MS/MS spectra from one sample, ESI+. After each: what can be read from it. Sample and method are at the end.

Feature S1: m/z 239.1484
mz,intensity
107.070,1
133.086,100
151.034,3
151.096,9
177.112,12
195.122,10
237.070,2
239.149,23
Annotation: Best structure, with high confidence: pentaethylene glycol, OCCOCCOCCOCCOCCO (C10H22O6, [M+H]+). Likely class: Organooxygen compounds. Estimated probability 0.93. It comes off at 152 s.
Annotated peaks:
133.086: C6H13O3+ from *CCOCCOCCO
151.096: C6H15O4+ from *OCCOCCOCCO
177.112: C8H17O4+ from *CCOCCOCCOCCO
195.122: C8H19O5+
239.149: C10H23O6+ (precursor)
Possible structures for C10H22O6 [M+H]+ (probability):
pentaethylene glycol, OCCOCCOCCOCCOCCO: 93%
none of these: 7%

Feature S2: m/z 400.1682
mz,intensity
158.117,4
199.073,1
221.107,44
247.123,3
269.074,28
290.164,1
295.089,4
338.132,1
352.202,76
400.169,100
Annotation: C21H25N3O3S, seen as [M+H]+. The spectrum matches Quetiapine Sulfoxide, O=S1c2ccccc2N=C(N2CCN(CCOCCO)CC2)c2ccccc21 (MSI level 2). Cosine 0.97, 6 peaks. It comes off at 178 s.
Annotated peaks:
158.117: C8H16NO2+
221.107: C15H13N2+
247.123: C17H15N2+
269.074: C15H13N2OS+
295.089: C17H15N2OS+
352.202: C21H26N3O2+
400.169: C21H26N3O3S+ (precursor)

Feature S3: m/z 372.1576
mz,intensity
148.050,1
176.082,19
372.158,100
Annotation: Best structure, with high confidence: Trazodone, O=c1n(CCCN2CCN(c3cccc(Cl)c3)CC2)nc2ccccn12 (C19H22ClN5O, [M+H]+). Estimated probability 0.97. It comes off at 221 s.
Annotated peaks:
176.082: C9H10N3O+ from *CCCn1nc2ccccn2c1=O
372.158: C19H23ClN5O+ (precursor)
Possible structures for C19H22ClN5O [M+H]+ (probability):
Trazodone, O=c1n(CCCN2CCN(c3cccc(Cl)c3)CC2)nc2ccccn12: 97%
none of these: 3%

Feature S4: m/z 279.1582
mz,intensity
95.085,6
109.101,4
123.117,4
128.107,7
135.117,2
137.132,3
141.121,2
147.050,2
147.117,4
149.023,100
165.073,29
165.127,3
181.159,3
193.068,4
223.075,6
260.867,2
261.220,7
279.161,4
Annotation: C16H23O4+; most likely C16H22O4 as [M+H]+. No structure assigned. Estimated probability 0.96. It comes off at 282 s.
Annotated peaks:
95.085: C7H11+
149.023: C8H5O3+
279.161: C16H23O4+ (precursor)
Possible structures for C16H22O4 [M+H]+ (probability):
Dibutyl phthalate, CCCCOC(=O)c1ccccc1C(=O)OCCCC: 26%
Diisobutyl phthalate, CC(C)COC(=O)c1ccccc1C(=O)OCC(C)C: 11%
Octyl hydrogen phthalate, CCCCCCCCOC(=O)c1ccccc1C(=O)O: 5%
di-sec-butyl phthalate, CCC(C)OC(=O)c1ccccc1C(=O)OC(C)CC: 5%
MEHP, CCCCC(CC)COC(=O)c1ccccc1C(=O)O: 5%
none of these: 48%

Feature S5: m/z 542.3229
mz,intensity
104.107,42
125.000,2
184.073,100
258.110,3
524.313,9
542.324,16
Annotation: Lipid: LPC 20:5 (C28H48NO7P, [M+H]+). The chain is known only by its carbons and double bonds. It comes off at 350 s.
Annotated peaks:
104.107: C5H14NO+
184.073: C5H15NO4P+
524.313: C28H47NO6P+
542.324: C28H49NO7P+ (precursor)

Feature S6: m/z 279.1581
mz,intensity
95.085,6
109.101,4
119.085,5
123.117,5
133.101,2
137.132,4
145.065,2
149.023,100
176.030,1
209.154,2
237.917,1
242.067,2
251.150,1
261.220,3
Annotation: C16H22O4, [M+H]+: Dibutyl phthalate or an isomer (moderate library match). CCCCOC(=O)c1ccccc1C(=O)OCCCC. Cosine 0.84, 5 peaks. It comes off at 362 s.
Annotated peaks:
95.085: C7H11+
109.101: C8H13+
119.085: C9H11+
123.117: C9H15+
133.101: C10H13+
137.132: C10H17+
149.023: C8H5O3+

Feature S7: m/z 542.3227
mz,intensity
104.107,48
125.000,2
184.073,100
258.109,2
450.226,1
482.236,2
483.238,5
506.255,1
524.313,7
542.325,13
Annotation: Level 3: LPC 20:5 | C28H48NO7P | [M+H]+. It comes off at 364 s.
Annotated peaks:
104.107: C5H14NO+
184.073: C5H15NO4P+
524.313: C28H47NO6P+
542.325: C28H49NO7P+ (precursor)

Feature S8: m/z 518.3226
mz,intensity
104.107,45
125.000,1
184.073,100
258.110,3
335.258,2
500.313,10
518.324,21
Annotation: Lipid: LPC 18:3 (C26H48NO7P, [M+H]+). It comes off at 368 s.
Annotated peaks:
104.107: C5H14NO+
184.073: C5H15NO4P+
500.313: C26H47NO6P+
518.324: C26H49NO7P+ (precursor)

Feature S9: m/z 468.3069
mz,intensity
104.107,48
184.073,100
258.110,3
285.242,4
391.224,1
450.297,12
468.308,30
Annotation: Fragments are those of a lysophosphatidylcholine. Mass fits LPC 14:0, C22H46NO7P, as [M+H]+. It comes off at 371 s.
Annotated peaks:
104.107: C5H14NO+
184.073: C5H15NO4P+
285.242: C17H33O3+
450.297: C22H45NO6P+
468.308: C22H47NO7P+ (precursor)

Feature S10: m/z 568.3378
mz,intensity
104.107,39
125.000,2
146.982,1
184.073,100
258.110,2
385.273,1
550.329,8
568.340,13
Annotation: lysophosphatidylcholine; LPC 22:6; C30H50NO7P; [M+H]+. It comes off at 385 s.
Annotated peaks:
104.107: C5H14NO+
184.073: C5H15NO4P+
550.329: C30H49NO6P+
568.340: C30H51NO7P+ (precursor)

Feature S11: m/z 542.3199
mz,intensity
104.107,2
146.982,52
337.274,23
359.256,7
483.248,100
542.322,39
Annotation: C26H50NNaO7P+; most likely C26H50NO7P as [M+Na]+. No structure assigned. Estimated probability 0.96. It comes off at 394 s.
Annotated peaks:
146.982: C2H5NaO4P+
337.274: C21H37O3+
483.248: C23H41NaO7P+
542.322: C26H50NNaO7P+ (precursor)

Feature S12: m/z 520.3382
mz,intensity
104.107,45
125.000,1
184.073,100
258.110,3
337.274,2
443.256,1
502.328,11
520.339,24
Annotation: LPC 18:2, C26H50NO7P, [M+H]+; lysophosphatidylcholine by its class-specific fragments. It comes off at 418 s.
Annotated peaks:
104.107: C5H14NO+
184.073: C5H15NO4P+
502.328: C26H49NO6P+
520.339: C26H51NO7P+ (precursor)

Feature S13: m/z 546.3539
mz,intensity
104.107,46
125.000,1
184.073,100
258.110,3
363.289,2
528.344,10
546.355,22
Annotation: Fragments are those of a lysophosphatidylcholine. Mass fits LPC 20:3, C28H52NO7P, as [M+H]+. It comes off at 435 s.
Annotated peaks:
104.107: C5H14NO+
184.073: C5H15NO4P+
528.344: C28H51NO6P+
546.355: C28H53NO7P+ (precursor)

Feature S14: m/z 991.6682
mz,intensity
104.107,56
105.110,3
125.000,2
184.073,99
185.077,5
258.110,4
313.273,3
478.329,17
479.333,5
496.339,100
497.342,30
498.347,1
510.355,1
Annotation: The ion is C48H101N2O14P2+. Estimated probability 0.98. It comes off at 443 s.
Annotated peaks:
104.107: C5H14NO+
184.073: C5H15NO4P+

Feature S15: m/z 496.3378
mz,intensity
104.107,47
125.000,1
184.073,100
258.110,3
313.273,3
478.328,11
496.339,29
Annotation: LPC 16:0, C24H50NO7P, [M+H]+; lysophosphatidylcholine by its class-specific fragments. It comes off at 455 s.
Annotated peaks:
104.107: C5H14NO+
184.073: C5H15NO4P+
478.328: C24H49NO6P+
496.339: C24H51NO7P+ (precursor)

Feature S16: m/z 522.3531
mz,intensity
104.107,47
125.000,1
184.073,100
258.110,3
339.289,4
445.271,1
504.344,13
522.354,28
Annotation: lysophosphatidylcholine; LPC 18:1; C26H52NO7P; [M+H]+. It comes off at 462 s.
Annotated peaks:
104.107: C5H14NO+
184.073: C5H15NO4P+
504.344: C26H51NO6P+
522.354: C26H53NO7P+ (precursor)

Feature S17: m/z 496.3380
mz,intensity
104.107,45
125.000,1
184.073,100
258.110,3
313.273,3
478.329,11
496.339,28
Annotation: Fragments are those of a lysophosphatidylcholine. Mass fits LPC 16:0, C24H50NO7P, as [M+H]+. It comes off at 464 s.
Annotated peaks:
104.107: C5H14NO+
184.073: C5H15NO4P+
478.329: C24H49NO6P+
496.339: C24H51NO7P+ (precursor)

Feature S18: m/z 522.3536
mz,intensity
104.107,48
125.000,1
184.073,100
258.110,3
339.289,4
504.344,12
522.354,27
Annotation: Level 3: LPC 18:1 | C26H52NO7P | [M+H]+. It comes off at 472 s.
Annotated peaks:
104.107: C5H14NO+
184.073: C5H15NO4P+
504.344: C26H51NO6P+
522.354: C26H53NO7P+ (precursor)

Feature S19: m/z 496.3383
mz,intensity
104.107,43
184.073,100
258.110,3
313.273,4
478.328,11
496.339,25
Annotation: LPC 16:0, C24H50NO7P, [M+H]+; lysophosphatidylcholine by its class-specific fragments. Branching and the place of the chain on the backbone are not determined. It comes off at 477 s.
Annotated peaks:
104.107: C5H14NO+
184.073: C5H15NO4P+
478.328: C24H49NO6P+
496.339: C24H51NO7P+ (precursor)

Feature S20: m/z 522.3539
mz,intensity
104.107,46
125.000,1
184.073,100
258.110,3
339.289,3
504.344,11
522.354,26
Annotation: Lipid: LPC 18:1 (C26H52NO7P, [M+H]+). The chain is known only by its carbons and double bonds. It comes off at 482 s.
Annotated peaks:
104.107: C5H14NO+
184.073: C5H15NO4P+
504.344: C26H51NO6P+
522.354: C26H53NO7P+ (precursor)

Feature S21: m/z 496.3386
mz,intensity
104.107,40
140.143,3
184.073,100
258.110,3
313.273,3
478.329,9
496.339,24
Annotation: LPC 16:0, C24H50NO7P, [M+H]+; lysophosphatidylcholine by its class-specific fragments. It comes off at 491 s.
Annotated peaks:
104.107: C5H14NO+
184.073: C5H15NO4P+
478.329: C24H49NO6P+
496.339: C24H51NO7P+ (precursor)

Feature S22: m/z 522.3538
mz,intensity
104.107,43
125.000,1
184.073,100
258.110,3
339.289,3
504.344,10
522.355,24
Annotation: Level 3: LPC 18:1 | C26H52NO7P | [M+H]+. Double-bond position and branching are not determined. It comes off at 495 s.
Annotated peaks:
104.107: C5H14NO+
184.073: C5H15NO4P+
504.344: C26H51NO6P+
522.355: C26H53NO7P+ (precursor)

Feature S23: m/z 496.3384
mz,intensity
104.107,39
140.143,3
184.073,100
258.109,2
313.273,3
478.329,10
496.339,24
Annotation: [M+H]+ of LPC 16:0, C24H50NO7P (rule-based lipid annotation). It comes off at 500 s.
Annotated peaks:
104.107: C5H14NO+
184.073: C5H15NO4P+
478.329: C24H49NO6P+
496.339: C24H51NO7P+ (precursor)

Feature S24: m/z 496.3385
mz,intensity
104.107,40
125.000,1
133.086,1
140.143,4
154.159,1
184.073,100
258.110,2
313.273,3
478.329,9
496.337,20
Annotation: Fragments are those of a lysophosphatidylcholine. Mass fits LPC 16:0, C24H50NO7P, as [M+H]+. It comes off at 512 s.
Annotated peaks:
104.107: C5H14NO+
184.073: C5H15NO4P+
478.329: C24H49NO6P+
496.337: C24H51NO7P+ (precursor)

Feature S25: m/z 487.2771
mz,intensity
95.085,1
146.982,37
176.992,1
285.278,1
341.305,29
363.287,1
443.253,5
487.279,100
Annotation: C23H45NaO7P+; most likely C23H45O7P as [M+Na]+. No structure assigned. Estimated probability 0.90. It comes off at 542 s.
Annotated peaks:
146.982: C2H5NaO4P+
341.305: C21H41O3+
487.279: C23H45NaO7P+ (precursor)
Possible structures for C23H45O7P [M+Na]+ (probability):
CCCCCCCCCCCCCCCCCC(=O)OCC(O)COP1(=O)OCCO1 (in silico): 19%
none of these: 81%

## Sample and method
Instrument: LTQ Velos ETD
Method: LC-MS/MS lipidomics positive mode
Run type: pooled QC
Title: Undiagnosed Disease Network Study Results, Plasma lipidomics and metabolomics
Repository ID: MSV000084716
